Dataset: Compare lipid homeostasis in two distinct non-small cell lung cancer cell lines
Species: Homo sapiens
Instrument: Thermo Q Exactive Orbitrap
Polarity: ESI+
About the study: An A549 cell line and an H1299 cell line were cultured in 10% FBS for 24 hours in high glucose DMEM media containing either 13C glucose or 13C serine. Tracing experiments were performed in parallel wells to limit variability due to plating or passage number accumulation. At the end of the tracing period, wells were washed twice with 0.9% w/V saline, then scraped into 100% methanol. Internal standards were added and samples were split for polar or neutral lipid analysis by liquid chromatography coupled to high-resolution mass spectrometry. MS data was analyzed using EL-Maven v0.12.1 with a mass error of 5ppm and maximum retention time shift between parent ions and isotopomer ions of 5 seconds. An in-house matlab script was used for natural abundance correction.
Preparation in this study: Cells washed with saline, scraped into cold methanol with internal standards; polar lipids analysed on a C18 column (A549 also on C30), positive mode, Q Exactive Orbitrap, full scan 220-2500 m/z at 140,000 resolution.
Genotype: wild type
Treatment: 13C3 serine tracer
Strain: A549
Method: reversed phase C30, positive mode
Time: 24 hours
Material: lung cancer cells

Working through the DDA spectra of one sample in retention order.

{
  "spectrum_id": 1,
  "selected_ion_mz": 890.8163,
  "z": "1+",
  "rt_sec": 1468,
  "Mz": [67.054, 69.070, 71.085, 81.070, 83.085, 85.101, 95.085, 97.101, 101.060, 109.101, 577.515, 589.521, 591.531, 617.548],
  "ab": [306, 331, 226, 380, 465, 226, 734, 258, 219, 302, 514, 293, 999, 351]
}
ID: Level 3: TG 53:2 | C56H104O6 | [M+NH4]+. Sum composition; the individual chains are not resolved.
Peaks: m/z 617.548 C40H73O4+ | m/z 589.521 C38H69O4+ | m/z 109.101 C8H13+ | m/z 101.060 C5H9O2+ | m/z 97.101 C7H13+ | m/z 95.085 C7H11+ | m/z 85.101 C6H13+ | m/z 83.085 C6H11+ | m/z 81.070 C6H9+ | m/z 71.085 C5H11+ | m/z 69.070 C5H9+ | m/z 67.054 C5H7+

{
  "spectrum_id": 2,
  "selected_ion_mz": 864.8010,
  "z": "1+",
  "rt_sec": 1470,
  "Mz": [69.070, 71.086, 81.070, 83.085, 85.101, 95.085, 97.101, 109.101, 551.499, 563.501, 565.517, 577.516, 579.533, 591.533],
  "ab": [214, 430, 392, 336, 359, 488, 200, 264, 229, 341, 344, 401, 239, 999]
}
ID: Level 3: TG 51:1 | C54H102O6 | [M+NH4]+.
Peaks: m/z 591.533 C38H71O4+ | m/z 579.533 C37H71O4+ | m/z 565.517 C36H69O4+ | m/z 563.501 C36H67O4+ | m/z 109.101 C8H13+ | m/z 97.101 C7H13+ | m/z 95.085 C7H11+ | m/z 85.101 C6H13+ | m/z 83.085 C6H11+ | m/z 81.070 C6H9+ | m/z 71.086 C5H11+ | m/z 69.070 C5H9+

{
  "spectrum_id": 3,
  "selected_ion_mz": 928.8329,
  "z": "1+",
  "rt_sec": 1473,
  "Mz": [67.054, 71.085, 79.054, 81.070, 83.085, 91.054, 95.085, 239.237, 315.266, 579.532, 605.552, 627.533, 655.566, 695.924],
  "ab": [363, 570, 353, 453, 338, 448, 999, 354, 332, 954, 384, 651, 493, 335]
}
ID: Ion formula C59H110NO6+; adduct and structure open. Class: Glycerolipids. Estimated probability 0.97.
Peaks: m/z 655.566 C43H75O4+ | m/z 627.533 C41H71O4+ | m/z 605.552 C39H73O4+ | m/z 579.532 C37H71O4+ | m/z 239.237 C16H31O+ | m/z 95.085 C7H11+ | m/z 91.054 C7H7+ | m/z 83.085 C6H11+ | m/z 81.070 C6H9+ | m/z 79.054 C6H7+ | m/z 71.085 C5H11+ | m/z 67.054 C5H7+

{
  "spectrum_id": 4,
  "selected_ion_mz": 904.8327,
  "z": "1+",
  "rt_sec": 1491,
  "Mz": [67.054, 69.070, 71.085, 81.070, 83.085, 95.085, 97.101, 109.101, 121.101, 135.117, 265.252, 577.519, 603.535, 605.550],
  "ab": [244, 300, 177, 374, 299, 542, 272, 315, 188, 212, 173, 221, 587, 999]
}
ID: Lipid: TG 54:2 (C57H106O6, [M+NH4]+).
Peaks: m/z 605.550 C39H73O4+ | m/z 603.535 C39H71O4+ | m/z 577.519 C37H69O4+ | m/z 265.252 C18H33O+ | m/z 135.117 C10H15+ | m/z 121.101 C9H13+ | m/z 109.101 C8H13+ | m/z 97.101 C7H13+ | m/z 95.085 C7H11+ | m/z 83.085 C6H11+ | m/z 81.070 C6H9+ | m/z 71.085 C5H11+ | m/z 69.070 C5H9+ | m/z 67.054 C5H7+

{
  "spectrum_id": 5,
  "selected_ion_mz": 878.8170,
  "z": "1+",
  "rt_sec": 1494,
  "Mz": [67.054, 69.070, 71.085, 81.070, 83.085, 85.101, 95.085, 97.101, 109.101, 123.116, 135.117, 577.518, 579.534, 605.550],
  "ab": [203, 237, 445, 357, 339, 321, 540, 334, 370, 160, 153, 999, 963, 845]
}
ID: Lipid: TG 52:1 (C55H104O6, [M+NH4]+). Only the total of carbons and double bonds is known.
Peaks: m/z 605.550 C39H73O4+ | m/z 579.534 C37H71O4+ | m/z 577.518 C37H69O4+ | m/z 135.117 C10H15+ | m/z 123.116 C9H15+ | m/z 109.101 C8H13+ | m/z 97.101 C7H13+ | m/z 95.085 C7H11+ | m/z 85.101 C6H13+ | m/z 83.085 C6H11+ | m/z 81.070 C6H9+ | m/z 71.085 C5H11+ | m/z 69.070 C5H9+ | m/z 67.054 C5H7+

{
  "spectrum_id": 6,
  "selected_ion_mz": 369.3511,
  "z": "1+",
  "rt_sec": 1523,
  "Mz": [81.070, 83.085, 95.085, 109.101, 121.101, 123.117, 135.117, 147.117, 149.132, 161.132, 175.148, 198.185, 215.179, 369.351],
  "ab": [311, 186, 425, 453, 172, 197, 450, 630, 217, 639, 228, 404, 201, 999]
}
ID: Ion formula C27H45+; adduct and structure open. Estimated probability 1.00.
Peaks: m/z 369.351 C27H45+ (precursor) | m/z 215.179 C16H23+ (loss of C11H22) | m/z 175.148 C13H19+ (loss of C14H26) | m/z 161.132 C12H17+ | m/z 149.132 C11H17+ | m/z 147.117 C11H15+ | m/z 135.117 C10H15+ | m/z 123.117 C9H15+ | m/z 121.101 C9H13+ | m/z 109.101 C8H13+ | m/z 95.085 C7H11+ | m/z 83.085 C6H11+ | m/z 81.070 C6H9+

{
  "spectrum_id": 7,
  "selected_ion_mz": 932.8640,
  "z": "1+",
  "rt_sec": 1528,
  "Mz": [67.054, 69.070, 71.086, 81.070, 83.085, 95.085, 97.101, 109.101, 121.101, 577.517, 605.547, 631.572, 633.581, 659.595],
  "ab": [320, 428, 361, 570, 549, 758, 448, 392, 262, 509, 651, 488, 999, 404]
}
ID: Ion formula C59H114NO6+; adduct and structure open. Class: Glycerolipids. Estimated probability 1.00.
Peaks: m/z 659.595 C43H79O4+ | m/z 633.581 C41H77O4+ | m/z 605.547 C39H73O4+ | m/z 577.517 C37H69O4+ | m/z 121.101 C9H13+ | m/z 109.101 C8H13+ | m/z 97.101 C7H13+ | m/z 95.085 C7H11+ | m/z 83.085 C6H11+ | m/z 81.070 C6H9+ | m/z 71.086 C5H11+ | m/z 69.070 C5H9+ | m/z 67.054 C5H7+

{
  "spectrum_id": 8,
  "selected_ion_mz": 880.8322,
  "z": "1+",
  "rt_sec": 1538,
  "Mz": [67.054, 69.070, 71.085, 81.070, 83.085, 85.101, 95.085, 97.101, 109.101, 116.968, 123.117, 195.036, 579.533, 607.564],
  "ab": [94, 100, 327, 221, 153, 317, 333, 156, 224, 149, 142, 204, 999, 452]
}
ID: triacylglycerol; TG 52:0; C55H106O6; [M+NH4]+.
Peaks: m/z 607.564 C39H75O4+ | m/z 579.533 C37H71O4+ | m/z 123.117 C9H15+ | m/z 109.101 C8H13+ | m/z 97.101 C7H13+ | m/z 95.085 C7H11+ | m/z 85.101 C6H13+ | m/z 83.085 C6H11+ | m/z 81.070 C6H9+ | m/z 71.085 C5H11+ | m/z 69.070 C5H9+ | m/z 67.054 C5H7+

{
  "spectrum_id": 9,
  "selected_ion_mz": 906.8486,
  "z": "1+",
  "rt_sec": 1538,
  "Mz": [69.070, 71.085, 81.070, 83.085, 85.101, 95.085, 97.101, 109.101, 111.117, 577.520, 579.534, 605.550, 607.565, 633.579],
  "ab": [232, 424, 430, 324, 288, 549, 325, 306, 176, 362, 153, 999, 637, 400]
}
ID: [M+NH4]+ of TG 54:1, C57H108O6 (rule-based lipid annotation).
Peaks: m/z 633.579 C41H77O4+ | m/z 607.565 C39H75O4+ | m/z 605.550 C39H73O4+ | m/z 579.534 C37H71O4+ | m/z 577.520 C37H69O4+ | m/z 111.117 C8H15+ | m/z 109.101 C8H13+ | m/z 97.101 C7H13+ | m/z 95.085 C7H11+ | m/z 85.101 C6H13+ | m/z 83.085 C6H11+ | m/z 81.070 C6H9+ | m/z 71.085 C5H11+ | m/z 69.070 C5H9+

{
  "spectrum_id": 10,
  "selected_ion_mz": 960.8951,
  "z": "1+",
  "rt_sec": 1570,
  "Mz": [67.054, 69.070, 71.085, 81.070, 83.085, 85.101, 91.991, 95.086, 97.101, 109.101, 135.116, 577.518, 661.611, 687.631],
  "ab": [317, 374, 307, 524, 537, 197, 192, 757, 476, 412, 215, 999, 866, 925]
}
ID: Lipid: TG 58:2 (C61H114O6, [M+NH4]+).
Peaks: m/z 661.611 C43H81O4+ | m/z 577.518 C37H69O4+ | m/z 135.116 C10H15+ | m/z 109.101 C8H13+ | m/z 97.101 C7H13+ | m/z 95.086 C7H11+ | m/z 85.101 C6H13+ | m/z 83.085 C6H11+ | m/z 81.070 C6H9+ | m/z 71.085 C5H11+ | m/z 69.070 C5H9+ | m/z 67.054 C5H7+

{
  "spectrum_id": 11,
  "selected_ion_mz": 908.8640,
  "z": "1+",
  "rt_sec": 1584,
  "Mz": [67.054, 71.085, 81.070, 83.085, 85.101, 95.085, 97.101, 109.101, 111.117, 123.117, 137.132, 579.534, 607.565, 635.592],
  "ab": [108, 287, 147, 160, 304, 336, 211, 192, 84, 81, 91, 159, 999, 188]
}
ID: Lipid: TG 54:0 (C57H110O6, [M+NH4]+). Only the total of carbons and double bonds is known.
Peaks: m/z 607.565 C39H75O4+ | m/z 579.534 C37H71O4+ | m/z 137.132 C10H17+ | m/z 123.117 C9H15+ | m/z 111.117 C8H15+ | m/z 109.101 C8H13+ | m/z 97.101 C7H13+ | m/z 95.085 C7H11+ | m/z 85.101 C6H13+ | m/z 83.085 C6H11+ | m/z 81.070 C6H9+ | m/z 71.085 C5H11+ | m/z 67.054 C5H7+

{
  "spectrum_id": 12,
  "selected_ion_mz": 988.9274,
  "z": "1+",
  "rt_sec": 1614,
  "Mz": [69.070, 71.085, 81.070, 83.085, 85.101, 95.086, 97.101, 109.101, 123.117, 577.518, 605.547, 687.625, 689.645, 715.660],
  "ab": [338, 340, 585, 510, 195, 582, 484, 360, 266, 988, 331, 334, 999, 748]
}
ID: [M+NH4]+ of TG 60:2, C63H118O6 (rule-based lipid annotation). Only the total of carbons and double bonds is known.
Peaks: m/z 715.660 C47H87O4+ | m/z 689.645 C45H85O4+ | m/z 605.547 C39H73O4+ | m/z 577.518 C37H69O4+ | m/z 123.117 C9H15+ | m/z 109.101 C8H13+ | m/z 97.101 C7H13+ | m/z 95.086 C7H11+ | m/z 85.101 C6H13+ | m/z 83.085 C6H11+ | m/z 81.070 C6H9+ | m/z 71.085 C5H11+ | m/z 69.070 C5H9+
